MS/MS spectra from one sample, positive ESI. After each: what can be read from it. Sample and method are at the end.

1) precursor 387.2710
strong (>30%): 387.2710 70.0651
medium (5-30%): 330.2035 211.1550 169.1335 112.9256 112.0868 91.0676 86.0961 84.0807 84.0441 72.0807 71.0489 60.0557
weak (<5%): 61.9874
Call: C17H35N6O4+; most likely C17H34N6O4 as [M+H]+. No structure assigned. Class: Polypeptides. It comes off at 3.1 min.
Peak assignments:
- m/z 70.0651 C4H8N+
- m/z 71.0489 C4H7O+
- m/z 72.0807 C4H10N+
- m/z 84.0441 C4H6NO+
- m/z 84.0807 C5H10N+
- m/z 86.0961 C5H12N+
- m/z 112.0868 C5H10N3+
- m/z 169.1335 C9H17N2O+
- m/z 211.1550 C10H19N4O+ loss of C7H16N2O3
- m/z 387.2710 precursor

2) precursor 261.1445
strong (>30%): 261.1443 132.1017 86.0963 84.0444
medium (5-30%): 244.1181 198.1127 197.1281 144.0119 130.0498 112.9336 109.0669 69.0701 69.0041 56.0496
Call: [M+H]+, C11H20N2O5, CC(C)CC(N=C(O)CCC(N)C(=O)O)C(=O)O, gamma-Glutamylleucine [level 2] No standard was run, so an isomer is possible. Class: Organic acids and derivatives > Carboxylic acids and derivatives. It comes off at 3.1 min.
Peak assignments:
- m/z 56.0496 C3H6N+
- m/z 84.0444 C4H6NO+ loss of C7H15NO4
- m/z 86.0963 C5H12N+ loss of C6H9NO5
- m/z 130.0498 C5H8NO3+ loss of C6H13NO2
- m/z 132.1017 C6H14NO2+ loss of C5H7NO3
- m/z 198.1127 C10H16NO3+ loss of CH5NO2
- m/z 244.1181 C11H18NO5+ loss of NH3
- m/z 261.1443 precursor

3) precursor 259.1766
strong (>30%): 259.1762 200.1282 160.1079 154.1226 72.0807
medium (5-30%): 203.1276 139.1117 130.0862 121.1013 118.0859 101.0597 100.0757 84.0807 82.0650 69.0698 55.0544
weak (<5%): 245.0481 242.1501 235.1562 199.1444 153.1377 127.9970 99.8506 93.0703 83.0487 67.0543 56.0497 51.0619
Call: C11H23N4O3+; most likely C11H22N4O3 as [M+H]+. No structure assigned. Class: Carboxylic acids and derivatives. It comes off at 3.1 min.
Chance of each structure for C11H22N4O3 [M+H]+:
- CC(C)C(NC(=O)CCCCNC(=N)N)C(=O)O (in silico): 18%
- 5-[5-(diaminomethylideneamino)pentanoylamino]pentanoic acid, NC(N)=NCCCCC(=O)NCCCCC(=O)O: 4%
- none of these: 78%
Peak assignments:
- m/z 55.0544 C4H7+
- m/z 56.0497 C3H6N+
- m/z 67.0543 C5H7+ loss of C6H16N4O3
- m/z 69.0698 C5H9+ loss of C6H14N4O3
- m/z 72.0807 C4H10N+ loss of C7H13N3O3
- m/z 82.0650 C5H8N+ loss of C6H15N3O3
- m/z 83.0487 C5H7O+ loss of C6H16N4O2
- m/z 84.0807 C5H10N+ loss of C6H13N3O3
- m/z 93.0703 C7H9+ loss of C4H14N4O3
- m/z 100.0757 C5H10NO+ loss of C6H13N3O2
- m/z 101.0597 C5H9O2+ loss of C6H14N4O
- m/z 118.0859 C5H12NO2+ loss of C6H11N3O
- m/z 121.1013 C9H13+ loss of C2H10N4O3
- m/z 130.0862 C6H12NO2+ loss of C5H11N3O
- m/z 139.1117 C9H15O+ loss of C2H8N4O2
- m/z 153.1377 C9H17N2+ loss of C2H6N2O3
- m/z 154.1226 C9H16NO+ loss of C2H7N3O2
- m/z 160.1079 C6H14N3O2+ loss of C5H9NO
- m/z 199.1444 C10H19N2O2+ loss of CH4N2O
- m/z 200.1282 C10H18NO3+ loss of CH5N3
- m/z 242.1501 C11H20N3O3+ loss of NH3
- m/z 259.1762 precursor

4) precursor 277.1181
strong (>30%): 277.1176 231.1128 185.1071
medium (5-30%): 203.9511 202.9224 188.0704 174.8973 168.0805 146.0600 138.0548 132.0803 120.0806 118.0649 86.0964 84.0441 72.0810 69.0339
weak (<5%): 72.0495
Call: C14H17N2O4+; most likely C14H16N2O4 as [M+H]+. No structure assigned. Class: Carboxylic acids and derivatives. It comes off at 3.1 min.
Chance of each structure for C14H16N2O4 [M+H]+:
- N#CCCC(NC(Cc1ccccc1)C(=O)O)C(=O)O (in silico): 9%
- 2-(1-carboxyethylamino)-3-(1H-indol-3-yl)propanoic acid, CC(NC(Cc1c[nH]c2ccccc12)C(=O)O)C(=O)O: 4%
- none of these: 87%
Peak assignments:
- m/z 69.0339 C4H5O+
- m/z 72.0810 C4H10N+
- m/z 84.0441 C4H6NO+ loss of C10H11NO3
- m/z 86.0964 C5H12N+ loss of C9H5NO4
- m/z 118.0649 C8H8N+ loss of C6H9NO4
- m/z 120.0806 C8H10N+ loss of C6H7NO4
- m/z 132.0803 C9H10N+ loss of C5H7NO4
- m/z 138.0548 C7H8NO2+ loss of C7H9NO2
- m/z 146.0600 C9H8NO+ loss of C5H9NO3
- m/z 168.0805 C12H10N+ loss of C2H7NO4
- m/z 185.1071 C12H13N2+ loss of C2H4O4
- m/z 188.0704 C11H10NO2+ loss of C3H7NO2
- m/z 231.1128 C13H15N2O2+ loss of CH2O2
- m/z 277.1176 precursor

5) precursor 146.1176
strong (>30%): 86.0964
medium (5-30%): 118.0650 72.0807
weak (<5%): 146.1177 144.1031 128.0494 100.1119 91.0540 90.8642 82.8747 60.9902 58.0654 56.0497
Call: Ion formula C7H16NO2+; adduct and structure open. Class: Carboxylic acids and derivatives. It comes off at 3.1 min.
Peak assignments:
- m/z 72.0807 C4H10N+ loss of C3H6O2
- m/z 86.0964 C5H12N+ loss of C2H4O2
- m/z 100.1119 C6H14N+ loss of CH2O2
- m/z 146.1177 precursor

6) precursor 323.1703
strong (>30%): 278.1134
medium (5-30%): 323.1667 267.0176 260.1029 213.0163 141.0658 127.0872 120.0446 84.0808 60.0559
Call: Ion formula C15H23N4O4+; adduct and structure open. It comes off at 3.2 min.
Peak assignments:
- m/z 84.0808 C5H10N+
- m/z 120.0446 C7H6NO+
- m/z 127.0872 C6H11N2O+ loss of C9H12N2O3
- m/z 141.0658 C6H9N2O2+ loss of C9H14N2O2
- m/z 260.1029 C13H14N3O3+ loss of C2H9NO
- m/z 278.1134 C13H16N3O4+ loss of C2H7N

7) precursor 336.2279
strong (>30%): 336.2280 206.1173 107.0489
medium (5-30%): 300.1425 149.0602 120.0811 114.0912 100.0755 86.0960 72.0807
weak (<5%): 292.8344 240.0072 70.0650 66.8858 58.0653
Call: C18H30N3O3+; most likely C18H29N3O3 as [M+H]+. No structure assigned. Class: Phenols. It comes off at 3.2 min.
Chance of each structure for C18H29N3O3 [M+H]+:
- CC(=O)NCCCCNCCCNC(=O)CCc1ccc(O)cc1 (in silico): 20%
- CC(=O)NCCCNCCCCNC(=O)CCc1ccc(O)cc1 (in silico): 3%
- none of these: 77%
Peak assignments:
- m/z 58.0653 C3H8N+
- m/z 70.0650 C4H8N+
- m/z 72.0807 C4H10N+
- m/z 86.0960 C5H12N+
- m/z 100.0755 C5H10NO+
- m/z 107.0489 C7H7O+
- m/z 114.0912 C6H12NO+
- m/z 120.0811 C8H10N+
- m/z 149.0602 C9H9O2+ loss of C9H21N3O
- m/z 206.1173 C12H16NO2+ loss of C6H14N2O
- m/z 336.2280 precursor

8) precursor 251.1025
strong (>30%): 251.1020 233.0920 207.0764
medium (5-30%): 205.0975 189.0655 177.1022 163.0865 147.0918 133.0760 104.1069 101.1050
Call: Ion formula C12H15N2O4+; adduct and structure open. It comes off at 3.2 min.
Peak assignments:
- m/z 133.0760 C8H9N2+ loss of C4H6O4
- m/z 147.0918 C9H11N2+ loss of C3H4O4
- m/z 163.0865 C9H11N2O+ loss of C3H4O3
- m/z 177.1022 C10H13N2O+ loss of C2H2O3
- m/z 189.0655 C10H9N2O2+ loss of C2H6O2
- m/z 205.0975 C11H13N2O2+ loss of CH2O2
- m/z 207.0764 C10H11N2O3+ loss of C2H4O
- m/z 233.0920 C12H13N2O3+ loss of H2O
- m/z 251.1020 precursor

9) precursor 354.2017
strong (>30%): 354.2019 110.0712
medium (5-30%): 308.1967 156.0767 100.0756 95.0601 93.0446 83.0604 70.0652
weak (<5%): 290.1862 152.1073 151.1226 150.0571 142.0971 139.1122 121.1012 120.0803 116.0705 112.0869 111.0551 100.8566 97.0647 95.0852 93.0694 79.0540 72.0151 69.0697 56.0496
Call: C17H28N3O5+; most likely C17H27N3O5 as [M+H]+. No structure assigned. It comes off at 3.2 min.
Chance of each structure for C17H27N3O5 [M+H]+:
- O=C(O)CCCCCCCCCC(=O)NC(Cc1cnc[nH]1)C(=O)O (in silico): 17%
- none of these: 83%
Peak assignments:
- m/z 70.0652 C4H8N+
- m/z 83.0604 C4H7N2+
- m/z 93.0446 C5H5N2+
- m/z 95.0601 C5H7N2+
- m/z 100.0756 C5H10NO+
- m/z 110.0712 C5H8N3+
- m/z 112.0869 C5H10N3+
- m/z 151.1226 C9H15N2+
- m/z 156.0767 C6H10N3O2+ loss of C11H18O3
- m/z 308.1967 C16H26N3O3+ loss of CH2O2
- m/z 354.2019 precursor

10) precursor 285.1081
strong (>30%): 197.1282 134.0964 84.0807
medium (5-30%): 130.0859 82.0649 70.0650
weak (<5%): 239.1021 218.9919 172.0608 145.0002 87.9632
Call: Formula only (level 4): C12H16N2O6, [M+H]+. It comes off at 3.2 min.
Peak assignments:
- m/z 70.0650 C4H8N+
- m/z 82.0649 C5H8N+
- m/z 84.0807 C5H10N+
- m/z 130.0859 C6H12NO2+ loss of C6H5NO4
- m/z 134.0964 C9H12N+ loss of C3H5NO6
- m/z 197.1282 C10H17N2O2+ loss of C2O4
- m/z 239.1021 C11H15N2O4+ loss of CH2O2

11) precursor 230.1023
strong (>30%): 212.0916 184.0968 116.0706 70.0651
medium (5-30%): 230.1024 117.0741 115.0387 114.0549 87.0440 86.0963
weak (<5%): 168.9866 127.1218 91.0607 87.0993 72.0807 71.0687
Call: C10H16NO5+; most likely C10H15NO5 as [M+H]+. No structure assigned. Class: Carboxylic acids and derivatives. It comes off at 3.3 min.
Chance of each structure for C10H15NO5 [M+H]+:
- 1-(4-carboxybutanoyl)pyrrolidine-2-carboxylic acid, O=C(O)CCCC(=O)N1CCCC1C(=O)O: 16%
- CC(CC(=O)O)C(=O)N1CCCC1C(=O)O: 16%
- 1-[(3R)-3-carboxybutanoyl]pyrrolidine-2-carboxylic acid, CC(CC(=O)N1CCCC1C(=O)O)C(=O)O: 16%
- none of these: 52%
Peak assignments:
- m/z 70.0651 C4H8N+ loss of C6H8O5
- m/z 86.0963 C5H12N+ loss of C5H4O5
- m/z 87.0440 C4H7O2+ loss of C6H9NO3
- m/z 114.0549 C5H8NO2+ loss of C5H8O3
- m/z 115.0387 C5H7O3+ loss of C5H9NO2
- m/z 116.0706 C5H10NO2+ loss of C5H6O3
- m/z 184.0968 C9H14NO3+ loss of CH2O2
- m/z 212.0916 C10H14NO4+ loss of H2O
- m/z 230.1024 precursor

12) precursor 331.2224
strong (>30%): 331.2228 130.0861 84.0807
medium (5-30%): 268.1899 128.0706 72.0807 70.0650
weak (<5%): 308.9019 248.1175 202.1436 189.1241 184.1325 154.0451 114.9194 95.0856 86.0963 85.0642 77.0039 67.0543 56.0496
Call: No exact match. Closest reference: Lys-C8:0, CCCCCCCC(=O)NC(CCCCN)C(=O)O ([M+H]+ 273.2173), shifted by +58.0055 (+C2H2O2). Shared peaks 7, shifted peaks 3. That gives C16H30N2O5 ([M+H]+). Treat the relationship as a lead only. It comes off at 3.3 min.
Peak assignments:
- m/z 67.0543 C5H7+
- m/z 70.0650 C4H8N+
- m/z 72.0807 C4H10N+
- m/z 84.0807 C5H10N+
- m/z 86.0963 C5H12N+
- m/z 128.0706 C6H10NO2+
- m/z 130.0861 C6H12NO2+
- m/z 184.1325 C10H18NO2+ loss of C6H13NO3
- m/z 202.1436 C10H20NO3+ loss of C6H11NO2
- m/z 268.1899 C15H26NO3+ loss of CH5NO2
- m/z 331.2228 precursor

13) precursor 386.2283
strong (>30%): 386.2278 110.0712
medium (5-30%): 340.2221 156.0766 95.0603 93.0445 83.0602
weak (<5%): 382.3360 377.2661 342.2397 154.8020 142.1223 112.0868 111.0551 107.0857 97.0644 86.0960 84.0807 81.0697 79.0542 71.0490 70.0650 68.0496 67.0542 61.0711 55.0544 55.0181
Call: Level 3: related to the [M+H]+ ion of a known compound, CCCCCC(C)NC(Cc1cnc[nH]1)C(=O)O, with +C5H8O4 (+132.0423 Da). 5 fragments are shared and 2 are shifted. Likely C18H31N3O6, observed as [M+H]+. The link is tentative. It comes off at 3.3 min.
Peak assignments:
- m/z 83.0602 C4H7N2+
- m/z 93.0445 C5H5N2+
- m/z 95.0603 C5H7N2+
- m/z 110.0712 C5H8N3+
- m/z 112.0868 C5H10N3+
- m/z 156.0766 C6H10N3O2+
- m/z 340.2221 C17H30N3O4+ loss of CH2O2
- m/z 386.2278 precursor

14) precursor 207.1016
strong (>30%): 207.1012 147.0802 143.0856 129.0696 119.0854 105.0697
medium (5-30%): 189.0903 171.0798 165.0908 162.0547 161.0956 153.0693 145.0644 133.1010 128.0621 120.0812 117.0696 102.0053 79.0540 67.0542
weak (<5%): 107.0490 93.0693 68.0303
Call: Ion formula C12H15O3+; adduct and structure open. It comes off at 3.3 min.
Peak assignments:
- m/z 67.0542 C5H7+ loss of C7H8O3
- m/z 79.0540 C6H7+ loss of C6H8O3
- m/z 93.0693 C7H9+ loss of C5H6O3
- m/z 105.0697 C8H9+ loss of C4H6O3
- m/z 107.0490 C7H7O+ loss of C5H8O2
- m/z 117.0696 C9H9+ loss of C3H6O3
- m/z 119.0854 C9H11+ loss of C3H4O3
- m/z 128.0621 C10H8+•
- m/z 129.0696 C10H9+ loss of C2H6O3
- m/z 133.1010 C10H13+ loss of C2H2O3
- m/z 143.0856 C11H11+ loss of CH2O2 + H2O
- m/z 145.0644 C10H9O+ loss of C2H6O2
- m/z 147.0802 C10H11O+ loss of C2H4O2
- m/z 153.0693 C12H9+ loss of 3 H2O
- m/z 161.0956 C11H13O+ loss of CH2O2
- m/z 165.0908 C10H13O2+ loss of C2H2O
- m/z 171.0798 C12H11O+ loss of 2 H2O
- m/z 189.0903 C12H13O2+ loss of H2O
- m/z 207.1012 precursor

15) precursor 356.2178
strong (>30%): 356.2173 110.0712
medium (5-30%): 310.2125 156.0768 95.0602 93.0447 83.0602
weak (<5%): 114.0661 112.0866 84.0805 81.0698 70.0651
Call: C17H30N3O5+; most likely C17H29N3O5 as [M+H]+. No structure assigned. Class: Carboxylic acids and derivatives. It comes off at 3.4 min.
Peak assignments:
- m/z 70.0651 C4H8N+
- m/z 81.0698 C6H9+
- m/z 83.0602 C4H7N2+
- m/z 93.0447 C5H5N2+
- m/z 95.0602 C5H7N2+
- m/z 110.0712 C5H8N3+
- m/z 112.0866 C5H10N3+
- m/z 114.0661 C4H8N3O+
- m/z 156.0768 C6H10N3O2+
- m/z 310.2125 C16H28N3O3+ loss of CH2O2
- m/z 356.2173 precursor

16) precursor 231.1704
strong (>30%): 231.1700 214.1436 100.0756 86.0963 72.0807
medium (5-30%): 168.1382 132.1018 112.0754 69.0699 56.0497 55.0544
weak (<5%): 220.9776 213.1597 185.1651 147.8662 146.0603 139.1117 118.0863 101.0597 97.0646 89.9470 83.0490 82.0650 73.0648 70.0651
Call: C11H23N2O3+; most likely C11H22N2O3 as [M+H]+. No structure assigned. Class: Carboxylic acids and derivatives. It comes off at 3.4 min.
Chance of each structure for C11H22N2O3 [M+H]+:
- Valylleucine, CC(C)CC(NC(=O)C(N)C(C)C)C(=O)O: 15%
- ValylIsoleucine, CCC(C)C(NC(=O)C(N)C(C)C)C(=O)O: 9%
- none of these: 76%
Peak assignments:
- m/z 55.0544 C4H7+ loss of C7H16N2O3
- m/z 56.0497 C3H6N+ loss of C8H17NO3
- m/z 69.0699 C5H9+ loss of C6H14N2O3
- m/z 72.0807 C4H10N+ loss of C7H13NO3
- m/z 86.0963 C5H12N+ loss of C6H11NO3
- m/z 100.0756 C5H10NO+ loss of C6H13NO2
- m/z 112.0754 C6H10NO+ loss of C5H13NO2
- m/z 118.0863 C5H12NO2+ loss of C6H11NO
- m/z 132.1018 C6H14NO2+ loss of C5H9NO
- m/z 168.1382 C10H18NO+ loss of CH5NO2
- m/z 214.1436 C11H20NO3+ loss of NH3
- m/z 231.1700 precursor

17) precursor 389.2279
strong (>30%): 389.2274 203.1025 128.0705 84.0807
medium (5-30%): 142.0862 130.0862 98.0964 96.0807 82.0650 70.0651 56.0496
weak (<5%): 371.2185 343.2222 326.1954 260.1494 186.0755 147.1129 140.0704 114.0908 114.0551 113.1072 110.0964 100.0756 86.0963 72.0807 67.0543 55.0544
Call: C18H33N2O7+; most likely C18H32N2O7 as [M+H]+. No structure assigned. Class: Carboxylic acids and derivatives. It comes off at 3.4 min.
Peak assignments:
- m/z 55.0544 C4H7+
- m/z 56.0496 C3H6N+
- m/z 70.0651 C4H8N+
- m/z 82.0650 C5H8N+
- m/z 84.0807 C5H10N+
- m/z 96.0807 C6H10N+
- m/z 98.0964 C6H12N+
- m/z 128.0705 C6H10NO2+
- m/z 130.0862 C6H12NO2+
- m/z 142.0862 C7H12NO2+
- m/z 203.1025 C8H15N2O4+ loss of C10H18O3
- m/z 389.2274 precursor

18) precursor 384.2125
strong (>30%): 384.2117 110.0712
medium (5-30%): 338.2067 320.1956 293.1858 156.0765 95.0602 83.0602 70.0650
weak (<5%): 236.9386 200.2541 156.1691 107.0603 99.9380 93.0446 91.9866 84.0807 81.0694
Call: C18H30N3O6+; most likely C18H29N3O6 as [M+H]+. No structure assigned. It comes off at 3.4 min.
Chance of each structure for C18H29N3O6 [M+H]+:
- O=C(O)CCCCCCCCCC(O)C(=O)NC(Cc1cnc[nH]1)C(=O)O (in silico): 12%
- O=C(CCCCCCCC(=O)OCCCO)NC(Cc1c[nH]cn1)C(=O)O (in silico): 3%
- none of these: 85%
Peak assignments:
- m/z 70.0650 C4H8N+
- m/z 81.0694 C6H9+
- m/z 83.0602 C4H7N2+
- m/z 84.0807 C5H10N+
- m/z 93.0446 C5H5N2+
- m/z 95.0602 C5H7N2+
- m/z 107.0603 C6H7N2+
- m/z 110.0712 C5H8N3+
- m/z 156.0765 C6H10N3O2+
- m/z 293.1858 C16H25N2O3+ loss of C2H5NO3
- m/z 320.1956 C17H26N3O3+ loss of CH2O2 + H2O
- m/z 338.2067 C17H28N3O4+ loss of CH2O2
- m/z 384.2117 precursor

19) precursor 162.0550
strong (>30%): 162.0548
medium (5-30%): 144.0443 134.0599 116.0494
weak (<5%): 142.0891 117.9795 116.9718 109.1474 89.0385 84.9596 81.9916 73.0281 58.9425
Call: C9H8NO2+; most likely C9H7NO2 as [M+H]+. No structure assigned. Class: Quinolines and derivatives. It comes off at 3.4 min.
Chance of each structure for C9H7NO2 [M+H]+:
- Quinoline-4,8-diol, Oc1ccnc2c(O)cccc12: 6%
- quinoline-2,6-diol, Oc1ccc2nc(O)ccc2c1: 5%
- 1,5-isoquinolinediol, O=c1[nH]ccc2c(O)cccc12: 4%
- 4,6-Dihydroxyquinoline, O=c1cc[nH]c2ccc(O)cc12: 4%
- none of these: 81%
Peak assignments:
- m/z 73.0281 C3H5O2+ loss of C6H3N
- m/z 81.9916 C3NO2+ loss of C6H8
- m/z 89.0385 C7H5+ loss of C2H3NO2
- m/z 116.0494 C8H6N+ loss of CH2O2
- m/z 134.0599 C8H8NO+ loss of CO
- m/z 144.0443 C9H6NO+ loss of H2O
- m/z 162.0548 precursor

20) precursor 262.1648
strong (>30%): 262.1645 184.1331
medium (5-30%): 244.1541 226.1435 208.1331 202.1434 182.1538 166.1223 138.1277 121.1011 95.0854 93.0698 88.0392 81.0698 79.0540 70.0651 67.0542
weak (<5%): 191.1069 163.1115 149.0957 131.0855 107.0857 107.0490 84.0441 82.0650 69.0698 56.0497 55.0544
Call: Ion formula C12H24NO5+; adduct and structure open. It comes off at 3.5 min.
Peak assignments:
- m/z 55.0544 C4H7+
- m/z 56.0497 C3H6N+
- m/z 67.0542 C5H7+ loss of C7H17NO5
- m/z 70.0651 C4H8N+ loss of C8H16O5
- m/z 79.0540 C6H7+ loss of C6H17NO5
- m/z 81.0698 C6H9+ loss of C6H15NO5
- m/z 88.0392 C3H6NO2+ loss of C9H18O3
- m/z 93.0698 C7H9+ loss of C5H15NO5
- m/z 95.0854 C7H11+ loss of C5H13NO5
- m/z 121.1011 C9H13+ loss of C3H11NO5
- m/z 138.1277 C9H16N+ loss of C3H8O5
- m/z 166.1223 C10H16NO+ loss of C2H8O4
- m/z 182.1538 C11H20NO+ loss of CH4O4
- m/z 184.1331 C10H18NO2+ loss of C2H6O3
- m/z 202.1434 C10H20NO3+ loss of C2H4O2
- m/z 208.1331 C12H18NO2+ loss of 3 H2O
- m/z 226.1435 C12H20NO3+ loss of 2 H2O
- m/z 244.1541 C12H22NO4+ loss of H2O
- m/z 262.1645 precursor

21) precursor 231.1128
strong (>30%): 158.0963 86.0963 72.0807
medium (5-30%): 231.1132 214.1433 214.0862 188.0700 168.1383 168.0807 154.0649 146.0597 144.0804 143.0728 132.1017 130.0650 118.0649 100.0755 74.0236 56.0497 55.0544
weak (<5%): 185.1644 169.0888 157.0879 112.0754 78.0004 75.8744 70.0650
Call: Tentative: Tetrahydroharman-3-carboxylic acid (C13H14N2O2, [M+H]+), CC1NC(C(=O)O)Cc2c1[nH]c1ccccc21, or a close isomer. (Alkaloids and derivatives > Harmala alkaloids). It comes off at 3.5 min.
Peak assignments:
- m/z 56.0497 C3H6N+ loss of C10H9NO2
- m/z 74.0236 C2H4NO2+ loss of C11H11N
- m/z 118.0649 C8H8N+ loss of C5H7NO2
- m/z 130.0650 C9H8N+ loss of C4H7NO2
- m/z 143.0728 C10H9N+•
- m/z 144.0804 C10H10N+ loss of C3H5NO2
- m/z 146.0597 C9H8NO+ loss of C4H7NO
- m/z 154.0649 C11H8N+ loss of C2H7NO2
- m/z 158.0963 C11H12N+ loss of C2H3NO2
- m/z 168.0807 C12H10N+ loss of CH5NO2
- m/z 188.0700 C11H10NO2+ loss of C2H5N
- m/z 214.0862 C13H12NO2+ loss of NH3
- m/z 231.1132 precursor

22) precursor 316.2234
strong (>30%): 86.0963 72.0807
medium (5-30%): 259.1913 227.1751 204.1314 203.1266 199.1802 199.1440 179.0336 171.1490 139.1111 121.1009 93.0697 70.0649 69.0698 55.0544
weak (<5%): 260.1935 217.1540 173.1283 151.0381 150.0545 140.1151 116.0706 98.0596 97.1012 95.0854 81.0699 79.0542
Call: C15H30N3O4+; most likely C15H29N3O4 as [M+H]+. No structure assigned. It comes off at 3.5 min.
Peak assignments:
- m/z 55.0544 C4H7+
- m/z 69.0698 C5H9+
- m/z 70.0649 C4H8N+
- m/z 72.0807 C4H10N+
- m/z 81.0699 C6H9+
- m/z 86.0963 C5H12N+
- m/z 93.0697 C7H9+
- m/z 97.1012 C7H13+
- m/z 116.0706 C5H10NO2+
- m/z 121.1009 C9H13+ loss of C6H17N3O4
- m/z 139.1111 C9H15O+ loss of C6H15N3O3
- m/z 150.0545 C8H8NO2+ loss of C7H22N2O2
- m/z 171.1490 C9H19N2O+ loss of C6H11NO3
- m/z 173.1283 C8H17N2O2+ loss of C7H13NO2
- m/z 199.1440 C10H19N2O2+ loss of C5H11NO2
- m/z 199.1802 C11H23N2O+ loss of C4H7NO3
- m/z 217.1540 C10H21N2O3+ loss of C5H9NO
- m/z 227.1751 C12H23N2O2+ loss of C3H7NO2

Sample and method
Species: Mus musculus
Instrument: Q Exactive
Study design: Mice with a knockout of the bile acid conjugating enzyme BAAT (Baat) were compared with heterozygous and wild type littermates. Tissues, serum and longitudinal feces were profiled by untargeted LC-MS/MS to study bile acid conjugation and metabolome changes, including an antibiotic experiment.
Material: feces
Extract: 70% methanol
Genotype: Baat knockout
Dataset: BAAT knockout mouse metabolome
Keywords: Mouse, bile acid, BAAT
Accession: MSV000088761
